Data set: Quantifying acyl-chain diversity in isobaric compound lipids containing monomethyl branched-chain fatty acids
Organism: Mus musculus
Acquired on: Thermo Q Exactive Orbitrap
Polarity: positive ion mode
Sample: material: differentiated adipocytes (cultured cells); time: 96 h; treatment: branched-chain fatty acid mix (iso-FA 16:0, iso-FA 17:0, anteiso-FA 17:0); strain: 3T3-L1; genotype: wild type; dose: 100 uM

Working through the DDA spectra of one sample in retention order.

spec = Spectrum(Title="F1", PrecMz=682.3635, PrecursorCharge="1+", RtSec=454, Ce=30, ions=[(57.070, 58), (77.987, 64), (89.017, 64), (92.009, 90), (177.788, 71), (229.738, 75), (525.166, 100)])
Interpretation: Unassigned.

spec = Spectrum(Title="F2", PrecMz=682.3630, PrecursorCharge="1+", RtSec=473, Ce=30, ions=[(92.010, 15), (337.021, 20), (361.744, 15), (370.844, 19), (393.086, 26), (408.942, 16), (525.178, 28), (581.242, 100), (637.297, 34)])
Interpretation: Unknown.

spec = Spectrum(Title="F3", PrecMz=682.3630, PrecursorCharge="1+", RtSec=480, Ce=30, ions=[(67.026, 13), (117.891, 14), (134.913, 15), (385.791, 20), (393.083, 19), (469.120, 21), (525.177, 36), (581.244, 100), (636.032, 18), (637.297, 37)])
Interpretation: Unknown.

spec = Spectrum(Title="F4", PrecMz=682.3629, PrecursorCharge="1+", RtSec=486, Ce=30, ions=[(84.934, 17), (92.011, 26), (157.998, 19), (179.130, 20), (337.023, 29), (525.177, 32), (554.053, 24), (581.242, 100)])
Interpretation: No annotation.

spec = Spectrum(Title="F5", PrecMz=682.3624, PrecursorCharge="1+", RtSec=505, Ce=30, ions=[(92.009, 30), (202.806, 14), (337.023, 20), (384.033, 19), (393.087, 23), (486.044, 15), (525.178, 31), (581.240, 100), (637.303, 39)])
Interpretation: Unassigned.

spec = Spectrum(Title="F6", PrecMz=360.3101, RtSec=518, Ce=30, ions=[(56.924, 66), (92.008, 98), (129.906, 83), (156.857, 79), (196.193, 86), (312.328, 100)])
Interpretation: Unknown.

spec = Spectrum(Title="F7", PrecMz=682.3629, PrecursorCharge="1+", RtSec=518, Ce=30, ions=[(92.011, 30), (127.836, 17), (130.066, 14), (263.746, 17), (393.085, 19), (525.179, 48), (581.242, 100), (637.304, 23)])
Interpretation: Not annotated.

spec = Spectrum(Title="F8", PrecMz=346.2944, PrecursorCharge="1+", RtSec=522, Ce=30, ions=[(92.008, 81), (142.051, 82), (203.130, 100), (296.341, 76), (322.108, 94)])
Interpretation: Not annotated.

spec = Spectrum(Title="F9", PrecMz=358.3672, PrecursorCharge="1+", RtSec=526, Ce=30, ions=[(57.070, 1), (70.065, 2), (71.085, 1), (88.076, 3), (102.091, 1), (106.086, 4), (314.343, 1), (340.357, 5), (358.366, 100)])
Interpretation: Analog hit: Lauryldiethanolamine | CCCCCCCCCCCCN(CCO)CCO | [M+H]+ | delta +84.0939 | +C6H12. 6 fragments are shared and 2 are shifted. Likely C22H47NO2, observed as [M+H]+. Probably C6H12 more (longer chain); the site is not known. Treat the relationship as a lead only.
Peak assignments: 57.070 C4H9+ | 70.065 C4H8N+ | 71.085 C5H11+ | 88.076 C4H10NO+ | 102.091 C5H12NO+ | 106.086 C4H12NO2+ | 340.357 C22H46NO+ | 358.366 C22H48NO2+ precursor

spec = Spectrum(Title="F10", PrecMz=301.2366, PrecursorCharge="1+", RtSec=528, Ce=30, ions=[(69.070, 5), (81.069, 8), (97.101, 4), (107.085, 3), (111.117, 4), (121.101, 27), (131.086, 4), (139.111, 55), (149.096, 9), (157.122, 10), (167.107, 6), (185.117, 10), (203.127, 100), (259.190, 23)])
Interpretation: Ion C17H33O4+, likely [M+H]+ of C17H32O4; structure open. Class: Fatty Acyls. (p = 0.82).
Peak assignments: 69.070 C5H9+ | 81.069 C6H9+ | 121.101 C9H13+ | 139.111 C9H15O+ | 149.096 C10H13O+ | 157.122 C9H17O2+ | 185.117 C10H17O3+ | 203.127 C10H19O4+ | 259.190 C14H27O4+
Ranked candidates for C17H32O4 [M+H]+: 10-O-butyl 1-O-propyl decanedioate, CCCCOC(=O)CCCCCCCCC(=O)OCCC 0.23 | 10-O-(2-methylpropyl) 1-O-propyl decanedioate, CCCOC(=O)CCCCCCCCC(=O)OCC(C)C 0.03 | other 0.74

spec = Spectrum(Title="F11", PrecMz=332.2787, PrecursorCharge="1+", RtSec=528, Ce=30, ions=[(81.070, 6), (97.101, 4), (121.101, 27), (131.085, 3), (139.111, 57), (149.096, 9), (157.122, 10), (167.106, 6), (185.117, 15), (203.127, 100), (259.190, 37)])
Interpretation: [M+NH4]+ of C18H34O4: Dibutyl sebacate, CCCCOC(=O)CCCCCCCCC(=O)OCCCC. Class: Fatty Acyls. (p = 0.93).
Peak assignments: 81.070 C6H9+ | 121.101 C9H13+ | 139.111 C9H15O+ | 149.096 C10H13O+ | 157.122 C9H17O2+ | 167.106 C10H15O2+ | 203.127 C10H19O4+ | 259.190 C14H27O4+
Ranked candidates for C18H34O4 [M+NH4]+: Dibutyl sebacate, CCCCOC(=O)CCCCCCCCC(=O)OCCCC 0.93 | other 0.07

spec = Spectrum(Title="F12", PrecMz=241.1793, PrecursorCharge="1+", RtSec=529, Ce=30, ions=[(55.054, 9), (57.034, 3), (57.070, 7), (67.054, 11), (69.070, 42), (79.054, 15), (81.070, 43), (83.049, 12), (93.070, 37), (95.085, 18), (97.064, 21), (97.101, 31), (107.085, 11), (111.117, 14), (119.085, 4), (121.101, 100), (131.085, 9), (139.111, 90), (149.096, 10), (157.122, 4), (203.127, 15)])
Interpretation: Ion formula C14H25O3+; adduct and structure open. Class: Fatty Acyls. (p = 0.93).
Peak assignments: 55.054 C4H7+ | 57.070 C4H9+ | 67.054 C5H7+ | 69.070 C5H9+ | 79.054 C6H7+ | 81.070 C6H9+ | 83.049 C5H7O+ | 93.070 C7H9+ | 95.085 C7H11+ | 97.064 C6H9O+ | 97.101 C7H13+ | 107.085 C8H11+ | 111.117 C8H15+ | 121.101 C9H13+ | 131.085 C10H11+ | 139.111 C9H15O+ | 157.122 C9H17O2+

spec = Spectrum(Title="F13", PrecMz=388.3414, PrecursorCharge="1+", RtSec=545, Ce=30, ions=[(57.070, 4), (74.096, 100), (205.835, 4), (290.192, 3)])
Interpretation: Ion formula C22H46NO4+; adduct and structure open. (p = 0.90).
Peak assignments: 57.070 C4H9+ | 74.096 C4H12N+

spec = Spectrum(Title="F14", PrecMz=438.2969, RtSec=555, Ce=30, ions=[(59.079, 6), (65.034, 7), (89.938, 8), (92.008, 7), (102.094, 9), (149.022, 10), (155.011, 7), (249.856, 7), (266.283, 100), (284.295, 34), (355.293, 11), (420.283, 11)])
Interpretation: Unknown.

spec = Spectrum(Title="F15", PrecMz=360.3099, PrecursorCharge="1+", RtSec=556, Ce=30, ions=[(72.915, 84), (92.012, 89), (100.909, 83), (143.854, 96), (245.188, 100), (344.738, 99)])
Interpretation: Unassigned.

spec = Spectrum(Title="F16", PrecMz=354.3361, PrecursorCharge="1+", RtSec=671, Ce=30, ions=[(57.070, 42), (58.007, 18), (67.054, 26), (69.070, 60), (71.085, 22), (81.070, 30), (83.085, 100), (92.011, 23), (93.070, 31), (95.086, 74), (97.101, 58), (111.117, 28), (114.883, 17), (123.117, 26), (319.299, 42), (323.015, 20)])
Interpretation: Ion formula C22H44NO2+; adduct and structure open. (p = 1.00).
Peak assignments: 57.070 C4H9+ | 67.054 C5H7+ | 69.070 C5H9+ | 71.085 C5H11+ | 81.070 C6H9+ | 83.085 C6H11+ | 93.070 C7H9+ | 95.086 C7H11+ | 97.101 C7H13+ | 111.117 C8H15+ | 123.117 C9H15+ | 319.299 C22H39O+

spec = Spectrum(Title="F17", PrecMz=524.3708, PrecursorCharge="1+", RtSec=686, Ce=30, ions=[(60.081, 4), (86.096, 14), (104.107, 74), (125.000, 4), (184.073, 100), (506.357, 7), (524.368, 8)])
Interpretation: Level 3: LPC 18:0 | C26H54NO7P | [M+H]+. Branching and the place of the chain on the backbone are not determined.
Peak assignments: 60.081 C3H10N+ | 86.096 C5H12N+ | 104.107 C5H14NO+ | 184.073 C5H15NO4P+ | 524.368 C26H55NO7P+ precursor

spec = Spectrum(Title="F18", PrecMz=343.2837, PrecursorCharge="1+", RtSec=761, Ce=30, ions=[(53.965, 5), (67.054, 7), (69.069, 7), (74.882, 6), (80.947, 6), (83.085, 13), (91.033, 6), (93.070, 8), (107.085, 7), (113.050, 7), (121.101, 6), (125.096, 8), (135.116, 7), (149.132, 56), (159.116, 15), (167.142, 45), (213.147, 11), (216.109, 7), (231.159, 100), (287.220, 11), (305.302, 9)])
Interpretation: Level 3: related to the [M+H]+ ion of Dibutyl sebacate, CCCCOC(=O)CCCCCCCCC(=O)OCCCC, with +C2H4 (+28.0313 Da). (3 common, 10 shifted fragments) Formula C20H38O4, [M+H]+. The link is tentative.
Peak assignments: 67.054 C5H7+ | 69.069 C5H9+ | 83.085 C6H11+ | 93.070 C7H9+ | 107.085 C8H11+ | 121.101 C9H13+ | 125.096 C8H13O+ | 135.116 C10H15+ | 149.132 C11H17+ | 159.116 C12H15+ | 167.142 C11H19O+ | 231.159 C12H23O4+ | 287.220 C16H31O4+
